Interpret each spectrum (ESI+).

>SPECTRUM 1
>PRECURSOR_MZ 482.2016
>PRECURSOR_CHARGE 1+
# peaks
165.0695 [999] "C13H9+"
166.0773 [705] "C13H10+•"
181.1008 [602] "C14H13+"
153.0696 [372] "C12H9+"
129.0698 [178] "C10H9+"
141.0696 [158] "C11H9+"
199.1116 [147] "C14H15O+"
143.0852 [129] "C11H11+"
171.0803 [122] "C12H11O+"
157.0645 [102] "C11H9O+"
145.0645 [86] "C10H9O+"
152.0619 [85]
171.1169 [77] "C13H15+"
91.0543 [72] "C7H7+"
179.0848 [71] "C14H11+"
117.0699 [67] "C9H9+"
115.0543 [53] "C9H7+"
243.1011 [46] "C15H15O3+"
155.0855 [46] "C12H11+"
156.0934 [46]
184.0879 [45]
178.0772 [43]
Ion C23H32NO10+, likely [M+NH4]+ of C23H28O10; structure open. (p = 0.91). Observed at 355 s.

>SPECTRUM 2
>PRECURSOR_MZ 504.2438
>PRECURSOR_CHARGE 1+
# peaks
221.1531 [999] "C14H21O2+"
203.1429 [717] "C14H19O+"
161.1323 [685] "C12H17+"
185.1322 [228] "C14H17+"
147.0800 [197] "C10H11O+"
119.0856 [166] "C9H11+"
175.1116 [158] "C12H15O+"
107.0857 [154] "C8H11+"
161.0962 [135] "C11H13O+"
335.2738 [127]
175.1478 [127] "C13H19+"
159.1165 [125] "C12H15+"
133.1011 [112] "C10H13+"
165.0909 [102] "C10H13O2+"
335.3108 [99]
127.0387 [95] "C6H7O3+"
105.0701 [89] "C8H9+"
93.0703 [77] "C7H9+"
105.0184 [71] "C3H5O4+"
203.1803 [64] "C15H23+"
181.2289 [60]
135.0804 [59] "C9H11O+"
Ion C23H38NO11+, likely [M+NH4]+ of C23H34O11; structure open. (p = 0.98). Observed at 361 s.

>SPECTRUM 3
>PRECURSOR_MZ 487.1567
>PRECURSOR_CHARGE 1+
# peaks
289.0522 [999] "C9H14NaO9+"
287.0366 [528] "C9H12NaO9+"
487.1562 [442] "C23H28NaO10+ precursor"
245.0627 [108] "C8H14NaO7+"
243.0470 [102] "C8H12NaO7+"
443.1667 [93] "C22H28NaO8+ (loss of CO2)"
271.0415 [36]
Ion C23H28NaO10+, likely [M+Na]+ of C23H28O10; structure open. (p = 0.98). Observed at 348 s.

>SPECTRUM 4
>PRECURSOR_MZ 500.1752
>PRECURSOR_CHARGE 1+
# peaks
217.0855 [999] "C13H13O3+"
101.0599 [993] "C5H9O2+"
127.0388 [871] "C6H7O3+"
85.0287 [687] "C4H5O2+"
105.0184 [589] "C3H5O4+"
145.0493 [530] "C6H9O4+"
97.0287 [430] "C5H5O2+"
231.0494 [323] "C9H11O7+"
109.0285 [291] "C6H5O2+"
159.0285 [254] "C6H7O5+"
137.0596 [239] "C8H9O2+"
189.0902 [226] "C12H13O2+"
209.0800 [222] "C11H13O4+"
235.0959 [212] "C13H15O4+"
125.0595 [168] "C7H9O2+"
143.0703 [144] "C7H11O3+"
71.0497 [133] "C4H7O+"
191.0698 [126] "C11H11O3+"
99.0443 [114] "C5H7O2+"
69.0340 [109] "C4H5O+"
85.0652 [107] "C5H9O+"
227.0910 [99] "C11H15O5+"
Ion C22H30NO12+, likely [M+NH4]+ of C22H26O12; structure open. (p = 0.97). Observed at 337 s.

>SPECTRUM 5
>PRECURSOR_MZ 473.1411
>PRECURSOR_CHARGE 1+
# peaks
203.0521 [999] "C6H12NaO6+"
429.1510 [391] "C21H26NaO8+ (loss of CO2)"
473.1409 [386] "C22H26NaO10+ precursor"
293.0776 [161] "C16H14NaO4+"
201.0364 [100] "C6H10NaO6+"
249.0879 [76] "C15H14NaO2+"
387.1395 [53]
207.0774 [43] "C13H12NaO+"
289.0522 [42] "C9H14NaO9+"
295.0928 [28]
251.1041 [28]
Ion C22H26NaO10+, likely [M+Na]+ of C22H26O10; structure open. (p = 0.98). Observed at 343 s.
Chance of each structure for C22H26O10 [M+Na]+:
  0.18 CC#CC#CC#CC=CCCC(COC(=O)CC(=O)O)OC1OC(CO)C(O)C(O)C1O
  0.82 not listed

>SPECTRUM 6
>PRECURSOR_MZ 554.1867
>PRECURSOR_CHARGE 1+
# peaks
167.0852 [999] "C13H11+"
152.0618 [864] "C12H8+•"
165.0696 [564] "C13H9+"
166.0774 [174] "C13H10+•"
79.0547 [153] "C6H7+"
128.0620 [82]
141.0696 [72] "C11H9+"
169.0644 [43] "C12H9O+"
89.0389 [40] "C7H5+"
101.0387 [29]
Ion C25H32NO13+, likely [M+NH4]+ of C25H28O13; structure open. This ion alone may not settle the call. (p = 0.88). Observed at 352 s.

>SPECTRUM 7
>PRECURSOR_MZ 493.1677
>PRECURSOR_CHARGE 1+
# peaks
493.1667 [999] "C22H30NaO11+ precursor"
449.1768 [815] "C21H30NaO9+ (loss of CO2)"
407.1668 [218] "C19H28NaO8+ (loss of C3H2O3)"
335.2637 [72]
245.1134 [72]
335.2266 [70]
425.2202 [42]
250.0232 [40]
51.0388 [25]
Ion C22H30NaO11+, likely [M+Na]+ of C22H30O11; structure open. (p = 0.95). Observed at 311 s.

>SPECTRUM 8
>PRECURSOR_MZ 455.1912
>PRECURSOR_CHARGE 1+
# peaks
97.0650 [999] "C6H9O+"
141.0907 [756] "C8H13O2+"
127.0753 [394] "C7H11O2+"
189.0905 [372] "C12H13O2+"
189.1267 [350] "C13H17O+"
83.0493 [348] "C5H7O+"
55.0550 [323] "C4H7+"
249.1482 [310] "C15H21O3+"
147.0801 [285] "C10H11O+"
351.2129 [282]
437.1792 [248] "C22H29O9+ (loss of H2O)"
85.0287 [237] "C4H5O2+"
81.0702 [223] "C6H9+"
85.0650 [216] "C5H9O+"
335.2341 [194]
455.1901 [191] "C22H31O10+ precursor"
69.0340 [189] "C4H5O+"
123.0802 [188] "C8H11O+"
291.1586 [163] "C17H23O4+"
231.1008 [163] "C14H15O3+"
145.0645 [158] "C10H9O+"
71.0497 [157] "C4H7O+"
Ion formula C22H31O10+; adduct and structure open. (p = 0.97). Observed at 344 s.

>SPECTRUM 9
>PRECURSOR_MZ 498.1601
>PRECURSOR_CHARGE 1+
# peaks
127.0388 [999] "C6H7O3+"
109.0284 [157] "C6H5O2+"
97.0285 [139] "C5H5O2+"
231.0495 [134] "C9H11O7+"
85.0289 [130] "C4H5O2+"
199.1322 [130] "C11H19O3+"
213.0376 [98]
81.0339 [54] "C5H5O+"
69.0340 [52] "C4H5O+"
317.0478 [47]
189.0394 [46] "C7H9O6+"
335.3315 [46]
231.1010 [42] "C14H15O3+"
335.2907 [40]
105.0182 [39]
171.0279 [37]
99.0443 [33]
129.0182 [23]
Ion C22H28NO12+, likely [M+NH4]+ of C22H24O12; structure open. (p = 0.97). Observed at 370 s.

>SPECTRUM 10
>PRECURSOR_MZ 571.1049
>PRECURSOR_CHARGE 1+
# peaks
323.0517 [999] "C16H12NaO6+"
571.1052 [525] "C25H24NaO14+ precursor"
485.1057 [279] "C22H22NaO11+ (loss of C3H2O3)"
527.1149 [98] "C24H24NaO12+ (loss of CO2)"
333.4080 [75]
488.1122 [75]
323.1291 [70] "C20H19O4+"
259.1777 [68]
119.0686 [54]
Ion C25H24NaO14+, likely [M+Na]+ of C25H24O14; structure open. (p = 0.97). Observed at 314 s.

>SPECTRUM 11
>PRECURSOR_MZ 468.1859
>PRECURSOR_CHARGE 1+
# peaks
141.0696 [999] "C11H9+"
67.0184 [968] "C4H3O+"
105.0184 [836] "C3H5O4+"
127.0389 [670] "C6H7O3+"
85.0288 [517] "C4H5O2+"
157.0645 [501] "C11H9O+"
145.0493 [477] "C6H9O4+"
185.0958 [451] "C13H13O+"
129.0697 [435] "C10H9+"
142.0774 [408] "C11H10+•"
128.0619 [397] "C10H8+•"
152.0618 [318] "C12H8+•"
231.0495 [269] "C9H11O7+"
115.0542 [260] "C9H7+"
165.0695 [227] "C13H9+"
97.0286 [221] "C5H5O2+"
109.0285 [155] "C6H5O2+"
167.0853 [155] "C13H11+"
117.0698 [147] "C9H9+"
249.0589 [114]
166.0773 [100] "C13H10+•"
87.0080 [99] "C3H3O3+"
Ion C22H30NO10+, likely [M+NH4]+ of C22H26O10; structure open. (p = 1.00). Observed at 337 s.

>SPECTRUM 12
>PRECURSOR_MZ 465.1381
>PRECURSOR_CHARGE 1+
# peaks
217.0854 [999] "C13H13O3+"
189.0542 [391] "C11H9O3+"
189.0906 [200] "C12H13O2+"
127.0389 [183] "C6H7O3+"
465.1380 [160] "C22H25O11+ precursor"
85.0288 [121] "C4H5O2+"
259.0962 [119] "C15H15O4+"
109.0285 [118] "C6H5O2+"
175.0751 [97] "C11H11O2+"
235.0958 [93] "C13H15O4+"
199.0751 [91] "C13H11O2+"
161.0593 [86] "C10H9O2+"
69.0341 [84] "C4H5O+"
119.0490 [74] "C8H7O+"
147.0437 [73] "C9H7O2+"
241.0860 [69] "C15H13O3+"
175.0389 [67] "C10H7O3+"
171.0799 [64] "C12H11O+"
201.0902 [63] "C13H13O2+"
149.0594 [62] "C9H9O2+"
147.0801 [60] "C10H11O+"
97.0287 [59] "C5H5O2+"
Ion formula C22H25O11+; adduct and structure open. (p = 0.99). Observed at 336 s.

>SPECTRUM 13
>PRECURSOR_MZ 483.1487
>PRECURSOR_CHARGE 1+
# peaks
217.0854 [999] "C13H13O3+"
235.0960 [924] "C13H15O4+"
127.0388 [580] "C6H7O3+"
189.0907 [516] "C12H13O2+"
85.0288 [435] "C4H5O2+"
109.0285 [352] "C6H5O2+"
123.0439 [303] "C7H7O2+"
137.0594 [240] "C8H9O2+"
139.0386 [236] "C7H7O3+"
97.0286 [232] "C5H5O2+"
105.0183 [226] "C3H5O4+"
81.0339 [205] "C5H5O+"
159.0285 [205] "C6H7O5+"
69.0341 [185] "C4H5O+"
189.0543 [169] "C11H9O3+"
207.1012 [161] "C12H15O3+"
145.0493 [156] "C6H9O4+"
161.0954 [152] "C11H13O+"
165.0910 [149] "C10H13O2+"
175.0754 [143] "C11H11O2+"
99.0443 [126] "C5H7O2+"
71.0498 [126] "C4H7O+"
Ion C22H27O12+, likely [M+H]+ of C22H26O12; structure open. (p = 0.98). Observed at 337 s.

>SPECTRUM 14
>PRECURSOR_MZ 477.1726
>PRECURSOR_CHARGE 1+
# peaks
477.1719 [999] "C22H30NaO10+ precursor"
433.1825 [517] "C21H30NaO8+ (loss of CO2)"
229.1193 [134] "C13H18NaO2+"
391.1719 [127] "C19H28NaO7+ (loss of C3H2O3)"
227.0518 [41] "C8H12NaO6+"
415.1723 [35] "C21H28NaO7+ (loss of CH2O3)"
433.1231 [25]
271.1291 [20]
271.0424 [19]
228.7426 [15]
259.9505 [14]
247.2617 [14]
109.1381 [14]
215.7851 [13]
207.2345 [12]
Ion C22H30NaO10+, likely [M+Na]+ of C22H30O10; structure open. (p = 0.96). Observed at 345 s.

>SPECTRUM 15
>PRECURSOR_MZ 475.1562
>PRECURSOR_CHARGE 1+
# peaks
475.1564 [999] "C22H28NaO10+ precursor"
431.1666 [479] "C21H28NaO8+ (loss of CO2)"
389.1561 [132] "C19H26NaO7+ (loss of C3H2O3)"
227.1035 [99] "C13H16NaO2+"
227.0524 [43] "C8H12NaO6+"
271.0420 [30] "C9H12NaO8+"
413.1552 [23]
269.1129 [13]
185.0414 [13]
371.1445 [11]
Ion C22H28NaO10+, likely [M+Na]+ of C22H28O10; structure open. (p = 0.96). Observed at 339 s.

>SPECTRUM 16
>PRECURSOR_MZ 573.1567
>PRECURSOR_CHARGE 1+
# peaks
289.0522 [999] "C9H14NaO9+"
287.0367 [206] "C9H12NaO9+"
245.0626 [150] "C8H14NaO7+"
573.1564 [105] "C26H30NaO13+ precursor"
529.1678 [56] "C25H30NaO11+ (loss of CO2)"
243.0470 [51] "C8H12NaO7+"
307.0933 [47] "C17H16NaO4+"
485.1781 [31]
Ion C26H30NaO13+, likely [M+Na]+ of C26H30O13; structure open. (p = 0.90). Observed at 365 s.

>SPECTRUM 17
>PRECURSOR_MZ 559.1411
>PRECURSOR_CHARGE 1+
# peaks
289.0522 [999] "C9H14NaO9+"
287.0367 [229] "C9H12NaO9+"
245.0626 [161] "C8H14NaO7+"
559.1409 [137] "C25H28NaO13+ precursor"
515.1517 [68] "C24H28NaO11+ (loss of CO2)"
243.0470 [54] "C8H12NaO7+"
471.1614 [46] "C23H28NaO9+ (loss of C2O4)"
293.0779 [29]
311.0880 [21]
Ion C25H28NaO13+, likely [M+Na]+ of C25H28O13; structure open. (p = 0.94). Observed at 353 s.

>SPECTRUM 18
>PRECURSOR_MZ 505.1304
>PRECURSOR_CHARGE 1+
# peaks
505.1304 [999] "C22H26NaO12+ precursor"
461.1407 [879] "C21H26NaO10+ (loss of CO2)"
327.1041 [429] "C13H20NaO8+"
371.0939 [334] "C14H20NaO10+"
419.1299 [229] "C19H24NaO9+ (loss of C3H2O3)"
239.0672 [114] "C13H12NaO3+"
257.0778 [93] "C13H14NaO4+"
285.0945 [51] "C11H18NaO7+"
227.0521 [41] "C8H12NaO6+"
443.1295 [30]
271.0421 [29]
245.0623 [27]
289.0516 [24]
Ion C22H26NaO12+, likely [M+Na]+ of C22H26O12; structure open. (p = 0.99). Observed at 335 s.

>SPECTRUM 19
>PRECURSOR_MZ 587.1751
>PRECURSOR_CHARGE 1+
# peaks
321.1114 [999] "C20H17O4+"
309.1112 [268] "C19H17O4+"
289.0852 [237] "C19H13O3+"
261.0900 [83] "C18H13O2+"
85.0288 [70] "C4H5O2+"
335.2594 [66]
277.0857 [62] "C18H13O3+"
543.2778 [52]
127.0388 [50] "C6H7O3+"
306.0883 [43]
290.0929 [41]
339.1224 [39]
335.2228 [39]
249.0909 [30]
109.0285 [28]
294.0887 [27]
335.3149 [24]
257.0603 [22]
293.1131 [21]
Ion formula C29H31O13+; adduct and structure open. (p = 0.98). Observed at 305 s.

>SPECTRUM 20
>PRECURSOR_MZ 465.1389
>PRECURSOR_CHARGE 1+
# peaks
199.0749 [999] "C13H11O2+"
143.0490 [155] "C10H7O+"
157.0644 [134] "C11H9O+"
128.0619 [129] "C10H8+•"
127.0390 [102] "C6H7O3+"
171.0801 [98] "C12H11O+"
85.0287 [91] "C4H5O2+"
217.0858 [62] "C13H13O3+"
335.3020 [55]
109.0283 [48] "C6H5O2+"
67.0186 [47] "C4H3O+"
159.0289 [42] "C6H7O5+"
105.0182 [38]
145.0493 [36]
143.0854 [33]
131.0491 [31]
81.0338 [30]
335.3615 [27]
201.0909 [27]
69.0339 [24]
156.0565 [23]
115.0391 [23]
Ion formula C22H25O11+; adduct and structure open. (p = 1.00). Observed at 364 s.

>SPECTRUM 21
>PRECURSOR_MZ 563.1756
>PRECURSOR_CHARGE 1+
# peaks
192.0777 [999] "C11H12O3+•"
371.1111 [274] "C20H19O7+"
353.1013 [266] "C20H17O6+"
191.0697 [244] "C11H11O3+"
207.0647 [66] "C11H11O4+"
341.1018 [62] "C19H17O6+"
207.0977 [54]
167.0700 [54] "C9H11O3+"
177.0877 [52]
321.0752 [44] "C19H13O5+"
167.0851 [35]
436.1812 [34]
241.2393 [34]
372.3021 [31]
253.1407 [30]
539.4539 [29]
83.0386 [27]
163.0386 [26]
75.0858 [23]
Ion C27H31O13+, likely [M+H]+ of C27H30O13; structure open. (p = 0.91). Observed at 306 s.

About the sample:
Organism: Chamaemelum nobile
Instrument: Orbitrap Fusion
Study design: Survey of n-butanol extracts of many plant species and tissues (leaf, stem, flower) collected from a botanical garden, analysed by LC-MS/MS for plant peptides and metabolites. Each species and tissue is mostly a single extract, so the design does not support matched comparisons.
Setting: botanical garden, adult live plants
Material: stem
Title: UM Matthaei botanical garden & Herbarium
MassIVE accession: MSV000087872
